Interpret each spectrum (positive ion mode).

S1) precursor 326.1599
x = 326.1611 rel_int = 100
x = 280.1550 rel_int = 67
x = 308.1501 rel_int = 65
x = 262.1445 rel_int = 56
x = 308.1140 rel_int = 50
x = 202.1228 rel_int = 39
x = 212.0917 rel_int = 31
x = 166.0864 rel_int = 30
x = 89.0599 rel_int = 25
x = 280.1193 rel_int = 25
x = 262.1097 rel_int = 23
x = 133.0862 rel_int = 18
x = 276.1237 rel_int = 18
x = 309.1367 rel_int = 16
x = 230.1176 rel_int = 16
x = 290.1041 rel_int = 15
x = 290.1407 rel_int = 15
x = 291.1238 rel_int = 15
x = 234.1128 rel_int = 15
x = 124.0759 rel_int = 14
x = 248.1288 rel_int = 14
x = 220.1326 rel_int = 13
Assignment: The ion is C16H24NO6+. Likely class: Carboxylic acids and derivatives. Confidence 1.00. Retention time: 243 s.
Peak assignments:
  89.0599 C4H9O2+
  124.0759 C7H10NO+
  133.0862 C6H13O3+
  166.0864 C9H12NO2+
  202.1228 C13H16NO+
  212.0917 C10H14NO4+
  220.1326 C13H18NO2+
  230.1176 C14H16NO2+ (C2H8O4 lost)
  234.1128 C13H16NO3+ (C3H8O3 lost)
  248.1288 C14H18NO3+ (C2H6O3 lost)
  262.1445 C15H20NO3+ (CH2O2 + H2O lost)
  276.1237 C15H18NO4+ (CH6O2 lost)
  280.1193 C14H18NO5+ (C2H6O lost)
  280.1550 C15H22NO4+ (CH2O2 lost)
  291.1238 C16H19O5+ (H2O + NH3 lost)
  308.1501 C16H22NO5+ (H2O lost)
  326.1611 C16H24NO6+ (precursor)

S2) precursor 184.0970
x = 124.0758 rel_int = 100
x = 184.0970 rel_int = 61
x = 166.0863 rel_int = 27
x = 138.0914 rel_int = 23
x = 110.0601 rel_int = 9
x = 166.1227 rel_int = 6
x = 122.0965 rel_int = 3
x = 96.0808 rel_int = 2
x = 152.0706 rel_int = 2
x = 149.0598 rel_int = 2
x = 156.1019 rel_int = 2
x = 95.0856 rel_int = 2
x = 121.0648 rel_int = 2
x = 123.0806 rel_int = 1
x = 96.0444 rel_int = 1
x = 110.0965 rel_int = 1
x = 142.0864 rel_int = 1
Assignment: C9H14NO3+; most likely C9H13NO3 as [M+H]+. No structure assigned. Confidence 0.91. Retention time: 240 s.
Candidates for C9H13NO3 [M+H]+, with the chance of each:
  CC1(C)OC(=O)C2C(=O)NCCC21: 7%
  O=C(O)CC12CCCN1C(=O)CC2 (in silico): 4%
  other: 89%
Peak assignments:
  110.0601 C6H8NO+ (C3H6O2 lost)
  124.0758 C7H10NO+ (C2H4O2 lost)
  138.0914 C8H12NO+ (CH2O2 lost)
  166.0863 C9H12NO2+ (H2O lost)
  184.0970 C9H14NO3+ (precursor)

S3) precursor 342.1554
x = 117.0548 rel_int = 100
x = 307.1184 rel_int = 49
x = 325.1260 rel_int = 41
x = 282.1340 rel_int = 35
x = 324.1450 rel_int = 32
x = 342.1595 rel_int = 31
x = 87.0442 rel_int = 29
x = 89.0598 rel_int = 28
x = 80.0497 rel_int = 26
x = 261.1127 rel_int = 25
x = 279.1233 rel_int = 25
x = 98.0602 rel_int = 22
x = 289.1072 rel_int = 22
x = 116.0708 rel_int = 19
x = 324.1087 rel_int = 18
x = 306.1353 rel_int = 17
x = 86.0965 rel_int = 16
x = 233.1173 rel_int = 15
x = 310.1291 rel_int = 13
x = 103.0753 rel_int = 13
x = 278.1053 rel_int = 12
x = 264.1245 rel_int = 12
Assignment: The ion is C16H24NO7+. Confidence 1.00. Retention time: 237 s.
Peak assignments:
  87.0442 C4H7O2+
  89.0598 C4H9O2+
  103.0753 C5H11O2+
  117.0548 C5H9O3+
  233.1173 C14H17O3+
  261.1127 C15H17O4+ (CH7NO3 lost)
  279.1233 C15H19O5+ (CH5NO2 lost)
  282.1340 C14H20NO5+ (C2H4O2 lost)
  289.1072 C16H17O5+ (2 H2O + NH3 lost)
  307.1184 C16H19O6+ (H2O + NH3 lost)
  310.1291 C15H20NO6+ (CH4O lost)
  324.1450 C16H22NO6+ (H2O lost)

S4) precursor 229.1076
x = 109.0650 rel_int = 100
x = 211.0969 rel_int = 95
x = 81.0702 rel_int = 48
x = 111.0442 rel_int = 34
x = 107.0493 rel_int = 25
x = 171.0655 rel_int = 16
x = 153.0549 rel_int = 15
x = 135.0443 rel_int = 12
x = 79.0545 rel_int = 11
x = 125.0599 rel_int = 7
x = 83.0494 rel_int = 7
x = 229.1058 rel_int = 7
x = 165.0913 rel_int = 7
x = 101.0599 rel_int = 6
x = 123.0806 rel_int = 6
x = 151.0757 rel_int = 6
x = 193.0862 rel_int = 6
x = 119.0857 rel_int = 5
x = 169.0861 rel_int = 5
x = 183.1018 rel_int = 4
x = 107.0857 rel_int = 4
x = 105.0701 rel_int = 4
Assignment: C11H17O5+; most likely C11H16O5 as [M+H]+. No structure assigned. Confidence 0.98. Retention time: 234 s.
Peak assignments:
  79.0545 C6H7+
  81.0702 C6H9+
  83.0494 C5H7O+
  101.0599 C5H9O2+
  107.0493 C7H7O+
  109.0650 C7H9O+
  111.0442 C6H7O2+
  119.0857 C9H11+
  123.0806 C8H11O+
  125.0599 C7H9O2+
  135.0443 C8H7O2+ (C3H10O3 lost)
  151.0757 C9H11O2+ (C2H6O3 lost)
  153.0549 C8H9O3+ (C3H8O2 lost)
  165.0913 C10H13O2+ (CH2O2 + H2O lost)
  169.0861 C9H13O3+ (C2H4O2 lost)
  171.0655 C8H11O4+ (C3H6O lost)
  183.1018 C10H15O3+ (CH2O2 lost)
  193.0862 C11H13O3+ (2 H2O lost)
  211.0969 C11H15O4+ (H2O lost)
  229.1058 C11H17O5+ (precursor)

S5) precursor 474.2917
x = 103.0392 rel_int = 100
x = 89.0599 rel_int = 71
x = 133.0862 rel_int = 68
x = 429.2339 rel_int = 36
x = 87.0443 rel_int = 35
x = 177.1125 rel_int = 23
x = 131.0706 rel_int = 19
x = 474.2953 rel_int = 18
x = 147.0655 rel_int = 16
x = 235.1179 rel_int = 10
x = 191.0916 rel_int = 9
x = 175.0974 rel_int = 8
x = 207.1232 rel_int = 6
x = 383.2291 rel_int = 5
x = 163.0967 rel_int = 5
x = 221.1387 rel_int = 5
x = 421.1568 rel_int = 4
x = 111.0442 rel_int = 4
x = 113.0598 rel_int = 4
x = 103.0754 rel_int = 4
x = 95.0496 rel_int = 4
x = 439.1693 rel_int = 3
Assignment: C20H44NO11+; most likely C20H40O11 as [M+NH4]+. No structure assigned. Confidence 0.97. Retention time: 235 s.
Candidates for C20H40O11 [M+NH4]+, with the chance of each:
  CCOC(=O)COCCOCCOCCOCCOCCOCCOCCOCCO (in silico): 19%
  other: 81%
Peak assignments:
  87.0443 C4H7O2+
  89.0599 C4H9O2+
  103.0392 C4H7O3+
  111.0442 C6H7O2+
  131.0706 C6H11O3+
  133.0862 C6H13O3+
  147.0655 C6H11O4+
  163.0967 C7H15O4+
  175.0974 C8H15O4+
  177.1125 C8H17O4+
  191.0916 C8H15O5+
  207.1232 C9H19O5+
  221.1387 C10H21O5+
  235.1179 C10H19O6+
  383.2291 C17H35O9+ (C3H9NO2 lost)
  429.2339 C18H37O11+ (C2H7N lost)
  474.2953 C20H44NO11+ (precursor)

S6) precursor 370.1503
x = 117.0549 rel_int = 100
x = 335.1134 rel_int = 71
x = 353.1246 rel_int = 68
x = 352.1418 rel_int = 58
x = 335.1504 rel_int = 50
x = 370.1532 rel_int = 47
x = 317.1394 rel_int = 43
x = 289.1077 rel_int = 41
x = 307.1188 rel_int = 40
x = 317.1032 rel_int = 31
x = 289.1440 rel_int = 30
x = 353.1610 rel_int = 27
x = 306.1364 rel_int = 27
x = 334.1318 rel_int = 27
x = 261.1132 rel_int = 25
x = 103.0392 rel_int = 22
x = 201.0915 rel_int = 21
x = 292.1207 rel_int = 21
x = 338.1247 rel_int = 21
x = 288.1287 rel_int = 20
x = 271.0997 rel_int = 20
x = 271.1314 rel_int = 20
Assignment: The ion is C17H24NO8+. Confidence 1.00. Retention time: 233 s.
Peak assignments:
  103.0392 C4H7O3+
  117.0549 C5H9O3+
  201.0915 C13H13O2+
  261.1132 C15H17O4+
  289.1077 C16H17O5+ (CH7NO3 lost)
  307.1188 C16H19O6+ (CH5NO2 lost)
  317.1032 C17H17O6+ (2 H2O + NH3 lost)
  335.1134 C17H19O7+ (H2O + NH3 lost)
  338.1247 C16H20NO7+ (CH4O lost)
  353.1246 C17H21O8+ (NH3 lost)
  370.1532 C17H24NO8+ (precursor)

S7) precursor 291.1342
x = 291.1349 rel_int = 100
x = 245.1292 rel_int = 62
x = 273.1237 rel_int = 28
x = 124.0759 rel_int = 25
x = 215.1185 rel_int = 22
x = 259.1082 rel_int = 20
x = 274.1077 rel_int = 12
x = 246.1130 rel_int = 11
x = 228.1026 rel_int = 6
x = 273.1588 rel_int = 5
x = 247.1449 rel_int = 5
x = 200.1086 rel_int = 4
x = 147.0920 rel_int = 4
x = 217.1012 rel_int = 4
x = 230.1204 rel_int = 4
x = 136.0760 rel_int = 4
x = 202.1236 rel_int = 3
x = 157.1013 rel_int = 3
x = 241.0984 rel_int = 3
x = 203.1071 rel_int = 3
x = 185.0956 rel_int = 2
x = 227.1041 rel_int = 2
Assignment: The ion is C15H19N2O4+. Confidence 1.00. Retention time: 240 s.
Peak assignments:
  124.0759 C7H10NO+
  136.0760 C8H10NO+
  147.0920 C9H11N2+
  157.1013 C12H13+
  185.0956 C13H13O+
  202.1236 C13H16NO+ (C2H3NO3 lost)
  203.1071 C13H15O2+ (C2H4N2O2 lost)
  215.1185 C13H15N2O+ (C2H4O3 lost)
  228.1026 C14H14NO2+ (CH5NO2 lost)
  241.0984 C14H13N2O2+ (CH6O2 lost)
  245.1292 C14H17N2O2+ (CH2O2 lost)
  246.1130 C14H16NO3+ (CH3NO lost)
  247.1449 C14H19N2O2+ (CO2 lost)
  259.1082 C14H15N2O3+ (CH4O lost)
  273.1237 C15H17N2O3+ (H2O lost)
  274.1077 C15H16NO4+ (NH3 lost)
  291.1349 C15H19N2O4+ (precursor)

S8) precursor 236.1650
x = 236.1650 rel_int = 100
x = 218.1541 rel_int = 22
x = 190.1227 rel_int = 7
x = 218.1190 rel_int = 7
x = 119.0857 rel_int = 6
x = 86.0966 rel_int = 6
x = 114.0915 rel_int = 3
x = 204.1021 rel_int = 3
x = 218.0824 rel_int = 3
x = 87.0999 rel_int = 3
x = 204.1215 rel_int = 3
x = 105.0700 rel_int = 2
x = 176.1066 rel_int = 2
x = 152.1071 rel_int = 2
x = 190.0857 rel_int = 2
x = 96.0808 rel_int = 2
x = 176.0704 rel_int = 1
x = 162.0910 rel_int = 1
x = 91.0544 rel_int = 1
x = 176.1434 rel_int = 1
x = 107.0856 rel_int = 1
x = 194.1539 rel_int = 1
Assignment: The ion is C14H22NO2+. Confidence 1.00. Retention time: 237 s.
Peak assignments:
  86.0966 C5H12N+
  91.0544 C7H7+
  96.0808 C6H10N+
  105.0700 C8H9+
  107.0856 C8H11+
  114.0915 C6H12NO+
  119.0857 C9H11+
  152.1071 C9H14NO+ (C5H8O lost)
  162.0910 C10H12NO+ (C4H10O lost)
  176.1066 C11H14NO+ (C3H8O lost)
  176.1434 C12H18N+ (C2H4O2 lost)
  190.1227 C12H16NO+ (C2H6O lost)
  194.1539 C12H20NO+ (C2H2O lost)
  218.1541 C14H20NO+ (H2O lost)
  236.1650 C14H22NO2+ (precursor)

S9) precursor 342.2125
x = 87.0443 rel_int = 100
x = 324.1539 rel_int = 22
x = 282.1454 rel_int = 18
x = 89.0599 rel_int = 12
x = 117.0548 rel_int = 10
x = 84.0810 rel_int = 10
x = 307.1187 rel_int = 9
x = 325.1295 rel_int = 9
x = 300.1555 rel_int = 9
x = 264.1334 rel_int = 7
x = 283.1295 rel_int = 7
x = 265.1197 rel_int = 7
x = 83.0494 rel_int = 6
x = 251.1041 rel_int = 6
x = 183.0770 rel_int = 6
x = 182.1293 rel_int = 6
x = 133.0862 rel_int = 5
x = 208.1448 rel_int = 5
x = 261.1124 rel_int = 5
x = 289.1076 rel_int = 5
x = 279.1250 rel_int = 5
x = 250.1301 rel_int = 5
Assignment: C14H32NO8+; most likely C14H28O8 as [M+NH4]+. No structure assigned. Confidence 0.90. Retention time: 243 s.
Peak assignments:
  83.0494 C5H7O+
  87.0443 C4H7O2+
  89.0599 C4H9O2+
  117.0548 C5H9O3+
  133.0862 C6H13O3+

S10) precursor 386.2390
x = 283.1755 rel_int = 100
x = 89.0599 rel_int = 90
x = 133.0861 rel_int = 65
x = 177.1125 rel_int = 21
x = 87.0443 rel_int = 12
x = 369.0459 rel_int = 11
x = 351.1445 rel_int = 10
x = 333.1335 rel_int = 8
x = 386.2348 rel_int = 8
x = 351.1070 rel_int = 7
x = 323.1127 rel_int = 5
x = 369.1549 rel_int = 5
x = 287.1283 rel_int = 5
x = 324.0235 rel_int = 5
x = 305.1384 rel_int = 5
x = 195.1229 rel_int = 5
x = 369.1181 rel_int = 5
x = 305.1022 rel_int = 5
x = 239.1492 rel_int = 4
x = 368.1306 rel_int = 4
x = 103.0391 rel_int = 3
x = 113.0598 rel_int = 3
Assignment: C16H36NO9+; most likely C16H32O9 as [M+NH4]+. No structure assigned. Confidence 0.90. Retention time: 239 s.
Candidates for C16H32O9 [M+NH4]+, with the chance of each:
  COC(=O)CCOCCOCCOCCOCCOCCOCCO: 13%
  other: 87%
Peak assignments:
  87.0443 C4H7O2+
  89.0599 C4H9O2+
  133.0861 C6H13O3+
  177.1125 C8H17O4+
  195.1229 C8H19O5+
  283.1755 C12H27O7+
  386.2348 C16H36NO9+ (precursor)

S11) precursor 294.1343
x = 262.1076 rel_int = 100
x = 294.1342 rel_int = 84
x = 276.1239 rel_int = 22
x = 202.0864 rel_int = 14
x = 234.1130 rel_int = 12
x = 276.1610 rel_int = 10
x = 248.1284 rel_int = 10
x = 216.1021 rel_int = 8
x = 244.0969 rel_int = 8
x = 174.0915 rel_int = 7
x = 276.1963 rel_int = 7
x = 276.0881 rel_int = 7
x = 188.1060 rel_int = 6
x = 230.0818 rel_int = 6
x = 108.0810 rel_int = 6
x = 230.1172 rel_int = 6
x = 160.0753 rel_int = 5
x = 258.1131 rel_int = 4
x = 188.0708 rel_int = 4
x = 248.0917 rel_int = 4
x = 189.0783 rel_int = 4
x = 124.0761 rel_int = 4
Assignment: C15H20NO5+; most likely C15H19NO5 as [M+H]+. No structure assigned. Confidence 0.88. Retention time: 234 s.
Peak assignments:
  108.0810 C7H10N+
  160.0753 C10H10NO+
  174.0915 C11H12NO+
  188.0708 C11H10NO2+
  202.0864 C12H12NO2+ (C3H8O3 lost)
  216.1021 C13H14NO2+ (C2H6O3 lost)
  230.0818 C13H12NO3+ (C2H8O2 lost)
  230.1172 C14H16NO2+ (CH2O2 + H2O lost)
  234.1130 C13H16NO3+ (C2H4O2 lost)
  244.0969 C14H14NO3+ (CH6O2 lost)
  248.1284 C14H18NO3+ (CH2O2 lost)
  258.1131 C15H16NO3+ (2 H2O lost)
  262.1076 C14H16NO4+ (CH4O lost)
  276.1239 C15H18NO4+ (H2O lost)
  294.1342 C15H20NO5+ (precursor)

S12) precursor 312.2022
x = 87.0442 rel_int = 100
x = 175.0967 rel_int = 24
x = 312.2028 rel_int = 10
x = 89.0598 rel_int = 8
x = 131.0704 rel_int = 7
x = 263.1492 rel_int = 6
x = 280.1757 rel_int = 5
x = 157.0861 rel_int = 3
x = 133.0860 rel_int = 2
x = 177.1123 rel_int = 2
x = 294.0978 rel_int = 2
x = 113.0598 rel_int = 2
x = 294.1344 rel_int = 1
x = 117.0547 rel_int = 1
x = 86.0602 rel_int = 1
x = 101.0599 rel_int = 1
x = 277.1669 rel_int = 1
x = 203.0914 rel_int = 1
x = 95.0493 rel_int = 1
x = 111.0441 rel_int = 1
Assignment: C13H30NO7+; most likely C13H26O7 as [M+NH4]+. No structure assigned. Confidence 0.99. Retention time: 236 s.
Candidates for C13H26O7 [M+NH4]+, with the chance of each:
  COCCOCCOCCOCCOCCOC(C)=O: 18%
  2-methoxy-1,4,7,10,13,16-hexaoxacyclooctadecane, COC1COCCOCCOCCOCCOCCO1: 7%
  COCCOCCOCCOCCOCCOCC=O: 3%
  other: 72%
Peak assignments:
  87.0442 C4H7O2+
  89.0598 C4H9O2+
  131.0704 C6H11O3+
  263.1492 C12H23O6+ (CH7NO lost)
  280.1757 C12H26NO6+ (CH4O lost)
  312.2028 C13H30NO7+ (precursor)

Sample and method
Source given for the study: environmental samples
Instrument: Q Exactive
Material: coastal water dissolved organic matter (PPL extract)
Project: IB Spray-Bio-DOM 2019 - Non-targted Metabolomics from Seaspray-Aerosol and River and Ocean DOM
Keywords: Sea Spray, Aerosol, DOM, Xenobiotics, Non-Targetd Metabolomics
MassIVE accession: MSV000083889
